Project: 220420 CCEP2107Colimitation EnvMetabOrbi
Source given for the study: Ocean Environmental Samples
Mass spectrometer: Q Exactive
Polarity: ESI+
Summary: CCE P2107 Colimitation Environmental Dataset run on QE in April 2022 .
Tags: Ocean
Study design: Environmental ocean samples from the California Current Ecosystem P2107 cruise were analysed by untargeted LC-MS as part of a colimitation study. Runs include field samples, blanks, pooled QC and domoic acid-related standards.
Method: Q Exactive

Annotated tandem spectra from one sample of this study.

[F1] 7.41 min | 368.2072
333.1696 (100, C19H25O5+), 351.1804 (77, C19H27O6+), 305.1748 (52, C18H25O4+), 287.1642 (49, C18H23O3+), 315.1590 (42, C19H23O4+), 336.1454 (38), 319.1540 (29, C18H23O5+), 351.1426 (29), 273.1487 (27, C17H21O3+), 259.1694 (24, C17H23O2+), 269.1536 (20, C18H21O2+), 291.1593 (20, C17H23O4+), 305.1383 (20, C17H21O5+), 245.1538 (20, C16H21O2+), 255.1381 (19, C17H19O2+), 333.1321 (19), 301.1436 (18, C18H21O4+), 308.1504 (18, C16H22NO5+), 231.1383 (18, C15H19O2+), 315.1958 (16), 333.2061 (15), 227.1436 (15, C16H19O+)
C19H30NO6+; most likely C19H26O6 as [M+NH4]+. No structure assigned.

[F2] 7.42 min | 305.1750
305.1753 (100, C18H25O4+ (precursor)), 287.1646 (50, C18H23O3+), 259.1696 (30, C17H23O2+), 245.1542 (21, C16H21O2+), 203.1067 (17, C13H15O2+), 173.0963 (16, C12H13O+), 171.1171 (15, C13H15+), 269.1537 (15, C18H21O2+), 157.1016 (15, C12H13+), 159.1171 (15, C12H15+), 287.1287 (14), 107.0857 (14, C8H11+), 227.1432 (14, C16H19O+), 259.1335 (13, C16H19O3+), 145.1013 (13, C11H13+), 245.1176 (12, C15H17O3+), 199.1119 (12, C14H15O+), 185.1325 (12, C14H17+), 161.0961 (12, C11H13O+), 185.0958 (12, C13H13O+), 217.1227 (11, C14H17O2+), 175.1118 (11, C12H15O+)
The ion is C18H25O4+.

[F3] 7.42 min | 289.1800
149.0963 (100, C10H13O+), 289.1802 (66, C18H25O3+ (precursor)), 231.1383 (55, C15H19O2+), 271.1696 (48, C18H23O2+), 213.1275 (30, C15H17O+), 243.1378 (22, C16H19O2+), 135.0807 (19, C9H11O+), 271.0980 (14), 173.0963 (14, C12H13O+), 187.1119 (13, C13H15O+), 229.1583 (13, C16H21O+), 85.0650 (12, C5H9O+), 201.1275 (12, C14H17O+), 271.1343 (12), 229.1225 (11, C15H17O2+), 185.1327 (10, C14H17+), 189.1275 (10, C13H17O+), 83.0494 (10, C5H7O+), 161.0964 (9, C11H13O+), 137.0964 (9, C9H13O+), 119.0858 (9, C9H11+), 253.1590 (9, C18H21O+)
The ion is C18H25O3+.

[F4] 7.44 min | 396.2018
361.1646 (100, C20H25O6+), 379.1749 (83, C20H27O7+), 333.1694 (50, C19H25O5+), 301.1437 (47, C18H21O4+), 315.1591 (44, C19H23O4+), 319.1541 (41, C18H23O5+), 347.1487 (39, C19H23O6+), 361.2024 (36), 343.1538 (35, C20H23O5+), 125.0963 (30, C8H13O+), 343.1912 (30), 329.1384 (28, C19H21O5+), 255.1383 (24, C17H19O2+), 379.2140 (24), 283.1330 (23, C18H19O3+), 273.1487 (22, C17H21O3+), 287.1645 (21, C18H23O3+), 269.1534 (20, C18H21O2+), 107.0857 (19, C8H11+), 315.1961 (19), 347.1860 (18), 329.1756 (17)
C20H30NO7+; most likely C20H26O7 as [M+NH4]+. No structure assigned.

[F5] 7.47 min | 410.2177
375.1803 (100, C21H27O6+), 393.1912 (75, C21H29O7+), 357.1696 (44, C21H25O5+), 329.1747 (44, C20H25O4+), 315.1592 (44, C19H23O4+), 361.1651 (42, C20H25O6+), 347.1855 (40, C20H27O5+), 297.1487 (36, C19H21O3+), 343.1542 (34, C20H23O5+), 269.1536 (28, C18H21O2+), 333.1700 (27, C19H25O5+), 255.1388 (26), 393.1518 (26), 347.1483 (24, C19H23O6+), 311.1640 (24, C20H23O3+), 375.1422 (22), 283.1696 (20, C19H23O2+), 241.1233 (20), 357.2075 (19), 283.1331 (19, C18H19O3+), 287.1646 (19, C18H23O3+), 375.2186 (18)
C21H32NO7+; most likely C21H28O7 as [M+NH4]+. No structure assigned.

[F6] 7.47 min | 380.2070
363.1805 (100, C20H27O6+), 345.1700 (83, C20H25O5+), 317.1748 (47, C19H25O4+), 299.1643 (38, C19H23O3+), 327.1591 (33, C20H23O4+), 285.1489 (24, C18H21O3+), 303.1592 (21, C18H23O4+), 363.1429 (20), 271.1693 (20, C18H23O2+), 257.1538 (18, C17H21O2+), 331.1541 (15, C19H23O5+), 317.1382 (14, C18H21O5+), 267.1381 (14, C18H19O2+), 243.1384 (13, C16H19O2+), 281.1538 (12, C19H21O2+), 171.1168 (12, C13H15+), 345.2065 (12), 239.1430 (11, C17H19O+), 345.1328 (11), 253.1590 (10, C18H21O+), 211.1485 (10, C16H19+), 157.1016 (9, C12H13+)
C20H30NO6+; most likely C20H26O6 as [M+NH4]+. No structure assigned.

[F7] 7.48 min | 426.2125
169.1225 (100, C10H17O2+), 117.0547 (48, C5H9O3+), 391.1750 (14, C21H27O7+), 377.1590 (10, C20H25O7+), 345.1702 (8, C20H25O5+), 409.1858 (8, C21H29O8+), 363.1807 (7, C20H27O6+), 161.0811 (7, C7H13O4+), 99.0442 (7, C5H7O2+), 331.1544 (6, C19H23O5+), 359.1494 (5, C20H23O6+), 391.2148 (5), 373.2020 (5), 285.1494 (5, C18H21O3+), 313.1442 (5, C19H21O4+), 373.1639 (4, C21H25O6+), 271.1331 (4), 107.0857 (4), 349.1654 (4), 299.1283 (4), 317.1757 (3), 267.1412 (3)
C21H32NO8+; most likely C21H28O8 as [M+NH4]+. No structure assigned.

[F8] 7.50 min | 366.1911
349.1646 (100, C19H25O6+), 331.1539 (87, C19H23O5+), 303.1592 (60, C18H23O4+), 331.1910 (55), 349.2021 (46), 285.1488 (42, C18H21O3+), 313.1803 (29), 257.1542 (27, C17H21O2+), 271.1331 (26, C17H19O3+), 313.1436 (26, C19H21O4+), 285.1848 (23), 243.1383 (22, C16H19O2+), 289.1439 (22, C17H21O4+), 317.1384 (22, C18H21O5+), 366.1908 (20, C19H28NO6+ (precursor)), 303.1955 (16), 229.1229 (16, C15H17O2+), 299.1273 (15, C18H19O4+), 157.1018 (14, C12H13+), 225.1282 (14, C16H17O+), 287.1644 (13, C18H23O3+), 275.1646 (13, C17H23O3+)
C19H28NO6+; most likely C19H24O6 as [M+NH4]+. No structure assigned.

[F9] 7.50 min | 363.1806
363.1801 (100, C20H27O6+ (precursor)), 345.1698 (79, C20H25O5+), 299.1641 (56, C19H23O3+), 285.1488 (41, C18H21O3+), 317.1749 (39, C19H25O4+), 327.1591 (38, C20H23O4+), 257.1536 (37, C17H21O2+), 346.1701 (36), 303.1593 (32, C18H23O4+), 243.1380 (32, C16H19O2+), 239.1436 (30, C17H19O+), 267.1382 (30, C18H19O2+), 171.1170 (29, C13H15+), 225.1280 (29, C16H17O+), 271.1694 (28, C18H23O2+), 109.0648 (28, C7H9O+), 157.1012 (27, C12H13+), 107.0854 (26, C8H11+), 149.0237 (26, C8H5O3+), 331.1555 (26), 313.1443 (25, C19H21O4+), 81.0700 (24, C6H9+)
The ion is C20H27O6+.

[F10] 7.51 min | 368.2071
351.1806 (100, C19H27O6+), 333.1698 (96, C19H25O5+), 305.1749 (50, C18H25O4+), 287.1644 (48, C18H23O3+), 315.1593 (43, C19H23O4+), 319.1544 (41, C18H23O5+), 273.1488 (31, C17H21O3+), 259.1694 (28, C17H23O2+), 245.1541 (24, C16H21O2+), 351.1432 (22), 301.1437 (21, C18H21O4+), 231.1387 (19, C15H19O2+), 291.1593 (18, C17H23O4+), 333.1325 (18), 269.1537 (18, C18H21O2+), 255.1381 (16, C17H19O2+), 333.2062 (16), 305.1382 (16, C17H21O5+), 259.1330 (14, C16H19O3+), 159.1172 (13, C12H15+), 227.1432 (13, C16H19O+), 171.1172 (13, C13H15+)
C19H30NO6+; most likely C19H26O6 as [M+NH4]+. No structure assigned.

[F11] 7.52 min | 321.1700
83.0857 (100, C6H11+), 89.0598 (90), 321.1697 (59, C18H25O5+ (precursor)), 97.1013 (40, C7H13+), 303.1590 (40, C18H23O4+), 257.1541 (28, C17H21O2+), 261.1487 (24, C16H21O3+), 81.0700 (22, C6H9+), 243.1382 (21, C16H19O2+), 95.0857 (21, C7H11+), 275.1645 (21, C17H23O3+), 109.1014 (19, C8H13+), 215.1434 (19, C15H19O+), 285.1485 (16, C18H21O3+), 107.0856 (15, C8H11+), 171.1168 (15, C13H15+), 145.1012 (14, C11H13+), 119.0857 (14, C9H11+), 303.1956 (14), 147.1015 (14, C7H15O3+), 159.1169 (14, C12H15+), 133.1011 (13, C10H13+)
C18H25O5+; most likely C18H24O5 as [M+H]+. No structure assigned.

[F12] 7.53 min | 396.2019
229.1434 (100, C12H21O4+), 361.1642 (59, C20H25O6+), 379.1752 (55, C20H27O7+), 333.1699 (43, C19H25O5+), 361.2024 (42), 315.1591 (35, C19H23O4+), 301.1440 (26, C18H21O4+), 343.1913 (26), 347.1491 (26, C19H23O6+), 319.1544 (25, C18H23O5+), 343.1539 (23, C20H23O5+), 283.1335 (19, C18H19O3+), 273.1490 (19, C17H21O3+), 329.1387 (18, C19H21O5+), 315.1957 (17), 287.1648 (17, C18H23O3+), 255.1383 (15, C17H19O2+), 241.1229 (15), 379.2140 (14), 125.0965 (13, C8H13O+), 259.1331 (13, C16H19O3+), 297.1492 (13, C19H21O3+)
C20H30NO7+; most likely C20H26O7 as [M+NH4]+. No structure assigned.

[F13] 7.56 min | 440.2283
405.1907 (100, C22H29O7+), 345.1697 (58, C20H25O5+), 377.1962 (54, C21H29O6+), 391.1760 (52, C21H27O7+), 423.2069 (49), 387.1774 (48), 359.1856 (46, C21H27O5+), 373.1651 (41, C21H25O6+), 327.1595 (40, C20H23O4+), 299.1643 (29, C19H23O3+), 317.1751 (26, C19H25O4+), 341.1750 (26, C21H25O4+), 363.1804 (26, C20H27O6+), 387.2259 (25, C19H33NO7+•), 121.1013 (25, C9H13+), 285.1490 (24), 331.1541 (23, C19H23O5+), 257.1542 (23, C17H21O2+), 355.1541 (23, C21H23O5+), 107.0858 (22, C8H11+), 243.1381 (21, C16H19O2+), 303.1592 (21, C18H23O4+)
The ion is C22H34NO8+.

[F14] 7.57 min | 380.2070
345.1700 (100, C20H25O5+), 363.1809 (80, C20H27O6+), 317.1747 (41, C19H25O4+), 299.1643 (34, C19H23O3+), 327.1585 (29, C20H23O4+), 271.1691 (19, C18H23O2+), 331.1546 (19, C19H23O5+), 285.1481 (19, C18H21O3+), 257.1540 (16, C17H21O2+), 380.2081 (15, C20H30NO6+ (precursor)), 303.1586 (14, C18H23O4+), 363.1424 (12), 281.1533 (11, C19H21O2+), 313.1435 (11, C19H21O4+), 145.1015 (9, C11H13+), 239.1437 (9, C17H19O+), 267.1376 (9, C18H19O2+), 253.1593 (9, C18H21O+), 225.1281 (9), 345.2060 (9), 217.1590 (9, C15H21O+), 171.1169 (8, C13H15+)
C20H30NO6+; most likely C20H26O6 as [M+NH4]+. No structure assigned.

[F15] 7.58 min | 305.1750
305.1751 (100, C18H25O4+ (precursor)), 287.1644 (70, C18H23O3+), 245.1541 (37, C16H21O2+), 259.1696 (29, C17H23O2+), 227.1433 (25, C16H19O+), 159.1172 (23, C12H15+), 269.1538 (22, C18H21O2+), 185.0964 (21, C13H13O+), 171.1171 (20, C13H15+), 201.1277 (20, C14H17O+), 157.1016 (20, C12H13+), 205.1225 (19, C13H17O2+), 203.1070 (19, C13H15O2+), 241.1587 (18, C17H21O+), 287.1285 (18), 189.0913 (18, C12H13O2+), 161.0961 (18, C11H13O+), 145.1013 (18, C11H13+), 245.1169 (18, C15H17O3+), 187.1123 (18, C13H15O+), 119.0857 (17, C9H11+), 185.1326 (16, C14H17+)
The ion is C18H25O4+.

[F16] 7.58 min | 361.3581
361.3582 (100, C24H45N2+ (precursor)), 81.0701 (89, C6H9+), 140.1435 (27, C9H18N+), 95.0856 (23, C7H11+), 157.1702 (16, C9H21N2+), 137.1326 (16, C10H17+), 290.2845 (13, C20H36N+), 121.1013 (10, C9H13+), 84.0810 (8, C5H10N+), 344.3320 (6, C24H42N+), 79.0545 (5, C6H7+), 138.1279 (5, C9H16N+), 109.1013 (5, C8H13+), 93.0700 (5, C7H9+), 107.0856 (5, C8H11+), 149.1327 (4, C11H17+), 86.0966 (4, C5H12N+), 123.1169 (3)
C24H45N2+; most likely C24H44N2 as [M+H]+. No structure assigned.
Chance of each structure for C24H44N2 [M+H]+: 0.21 CC(C)=CCCC(C)=CCCC(C)=CCN(CC=C(C)C)CCCCN (in silico) | 0.79 something else

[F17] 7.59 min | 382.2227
347.1854 (100, C20H27O5+), 365.1965 (75, C20H29O6+), 365.1582 (51), 329.1749 (50, C20H25O4+), 301.1800 (47, C19H25O3+), 347.1483 (45), 319.1908 (39, C19H27O4+), 319.1537 (34, C18H23O5+), 287.1642 (30, C18H23O3+), 305.1749 (30, C18H25O4+), 129.0911 (28, C7H13O2+), 83.0857 (26, C6H11+), 315.1595 (25, C19H23O4+), 287.1279 (24, C17H19O4+), 333.1701 (23, C19H25O5+), 283.1695 (23, C19H23O2+), 217.1229 (23, C14H17O2+), 333.1333 (23), 173.0961 (23, C12H13O+), 301.1438 (22, C18H21O4+), 305.1384 (22, C17H21O5+), 145.1014 (20, C11H13+)
C20H32NO6+; most likely C20H28O6 as [M+NH4]+. No structure assigned.

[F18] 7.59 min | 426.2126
197.1537 (100, C12H21O2+), 89.0599 (53, C4H9O2+), 133.0860 (49, C6H13O3+), 239.1491 (37, C10H23O6+), 391.1745 (19, C21H27O7+), 377.1595 (15, C20H25O7+), 135.1169 (15, C10H15+), 409.1858 (11, C21H29O8+), 345.1696 (11, C20H25O5+), 363.1805 (10, C20H27O6+), 331.1541 (10, C19H23O5+), 157.1224 (10, C9H17O2+), 99.0442 (10, C5H7O2+), 391.2140 (10), 359.1486 (10, C20H23O6+), 313.1438 (9, C19H21O4+), 373.2018 (9), 107.0856 (9, C8H11+), 349.1645 (8, C19H25O6+), 153.1274 (8, C10H17O+), 373.1638 (8, C21H25O6+), 129.0912 (8, C7H13O2+)
The ion is C21H32NO8+.

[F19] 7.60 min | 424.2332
389.1968 (100, C22H29O6+), 343.1909 (68, C21H27O4+), 407.2072 (67, C22H31O7+), 371.1859 (62, C22H27O5+), 389.1576 (51), 407.1680 (44), 361.1641 (43, C20H25O6+), 361.2020 (40, C21H29O5+), 329.1750 (38, C20H25O4+), 375.1831 (37), 311.1645 (34, C20H23O3+), 357.1712 (32), 329.1384 (31, C19H21O5+), 325.1806 (29, C21H25O3+), 347.1500 (28, C19H23O6+), 283.1690 (28, C19H23O2+), 283.1332 (27), 375.1405 (26), 255.1389 (26), 315.1592 (25, C19H23O4+), 357.1351 (25), 121.1013 (24, C9H13+)
C22H34NO7+; most likely C22H30O7 as [M+NH4]+. No structure assigned.

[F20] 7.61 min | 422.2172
405.1910 (100, C22H29O7+), 387.1806 (99, C22H27O6+), 390.2209 (95), 359.1853 (59, C21H27O5+), 341.1749 (50, C21H25O4+), 327.1595 (45, C20H23O4+), 387.2180 (41), 369.1674 (41), 373.1656 (37, C21H25O6+), 345.1695 (32, C20H25O5+), 95.0493 (30, C6H7O+), 281.1539 (26, C19H21O2+), 341.2124 (25), 107.0858 (25, C8H11+), 369.2105 (24), 309.1486 (23, C20H21O3+), 323.1644 (22, C21H23O3+), 119.0856 (22, C9H11+), 145.1010 (21, C11H13+), 183.1169 (21, C14H15+), 187.0963 (21, C9H15O4+), 313.1802 (20, C20H25O3+)
C22H32NO7+; most likely C22H28O7 as [M+NH4]+. No structure assigned.

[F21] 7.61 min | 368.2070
333.1697 (100, C19H25O5+), 351.1805 (80, C19H27O6+), 305.1748 (52, C18H25O4+), 319.1538 (44, C18H23O5+), 287.1643 (41, C18H23O3+), 273.1487 (39, C17H21O3+), 315.1590 (38, C19H23O4+), 199.1329 (34, C11H19O3+), 351.1429 (26), 291.1592 (24, C17H23O4+), 259.1694 (24, C17H23O2+), 245.1538 (23, C16H21O2+), 301.1435 (19, C18H21O4+), 157.1223 (19, C9H17O2+), 255.1378 (18, C17H19O2+), 333.2060 (18), 269.1539 (18, C18H21O2+), 227.1429 (17, C16H19O+), 259.1331 (16, C16H19O3+), 125.0963 (16, C8H13O+), 185.1323 (15, C14H17+), 305.1387 (14, C17H21O5+)
C19H30NO6+; most likely C19H26O6 as [M+NH4]+. No structure assigned.

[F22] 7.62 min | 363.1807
81.0702 (100, C6H9+), 82.0735 (58), 363.1802 (51, C20H27O6+ (precursor)), 345.1701 (43, C20H25O5+), 95.0856 (31, C7H11+), 299.1643 (27, C19H23O3+), 141.1472 (24), 317.1754 (21, C19H25O4+), 285.1487 (21, C18H21O3+), 346.1719 (19), 327.1594 (19, C20H23O4+), 257.1542 (19, C17H21O2+), 107.0857 (18, C8H11+), 140.1435 (18), 271.1694 (17, C18H23O2+), 243.1378 (17, C16H19O2+), 292.2912 (16), 328.1620 (15), 159.1168 (15, C12H15+), 331.1548 (15, C19H23O5+), 121.1012 (15, C9H13+), 145.1014 (14, C11H13+)
C20H27O6+; most likely C20H26O6 as [M+H]+. No structure assigned.

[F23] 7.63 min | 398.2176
363.1803 (100, C20H27O6+), 381.1912 (70, C20H29O7+), 321.1700 (60, C18H25O5+), 335.1854 (54, C19H27O5+), 303.1593 (51, C18H23O4+), 349.1647 (48, C19H25O6+), 345.1695 (47, C20H25O5+), 121.0649 (46, C8H9O+), 125.0962 (46, C8H13O+), 331.1545 (46, C19H23O5+), 317.1749 (44, C19H25O4+), 285.1486 (37, C18H21O3+), 257.1541 (30, C17H21O2+), 381.1518 (28), 289.1438 (27, C17H21O4+), 143.0259 (27), 243.1384 (27), 107.0856 (26, C8H11+), 335.1481 (23), 299.1646 (23, C19H23O3+), 271.1330 (23, C17H19O3+), 363.1426 (23)
C20H32NO7+; most likely C20H28O7 as [M+NH4]+. No structure assigned.

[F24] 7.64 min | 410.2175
375.1802 (100, C21H27O6+), 393.1910 (87, C21H29O7+), 347.1856 (54, C20H27O5+), 357.1695 (53, C21H25O5+), 361.1648 (53, C20H25O6+), 315.1591 (51, C19H23O4+), 329.1750 (49, C20H25O4+), 333.1698 (38, C19H25O5+), 343.1542 (35, C20H23O5+), 297.1488 (34, C19H21O3+), 269.1536 (32, C18H21O2+), 393.1512 (26), 283.1689 (25, C19H23O2+), 375.2185 (25), 375.1422 (24), 255.1382 (24), 301.1433 (24, C18H21O4+), 311.1642 (23, C20H23O3+), 357.2075 (22), 347.1479 (21), 107.0856 (20, C8H11+), 287.1644 (20, C18H23O3+)
C21H32NO7+; most likely C21H28O7 as [M+NH4]+. No structure assigned.

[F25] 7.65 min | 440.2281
153.1275 (100, C10H17O+), 135.1169 (93, C10H15+), 405.1906 (62, C22H29O7+), 197.1537 (59, C12H21O2+), 229.1425 (39), 215.1642 (39, C12H23O3+), 89.0599 (37, C4H9O2+), 107.0857 (35, C8H11+), 423.2048 (35), 391.1769 (33), 345.1698 (33, C20H25O5+), 387.1777 (30), 259.1908 (28, C14H27O4+), 373.1624 (27), 95.0857 (26, C7H11+), 327.1594 (26, C20H23O4+), 359.1858 (26, C21H27O5+), 171.1381 (25, C10H19O2+), 97.0650 (25, C6H9O+), 347.2437 (22), 81.0701 (21, C6H9+), 377.1992 (20)
C22H34NO8+; most likely C22H30O8 as [M+NH4]+. No structure assigned.
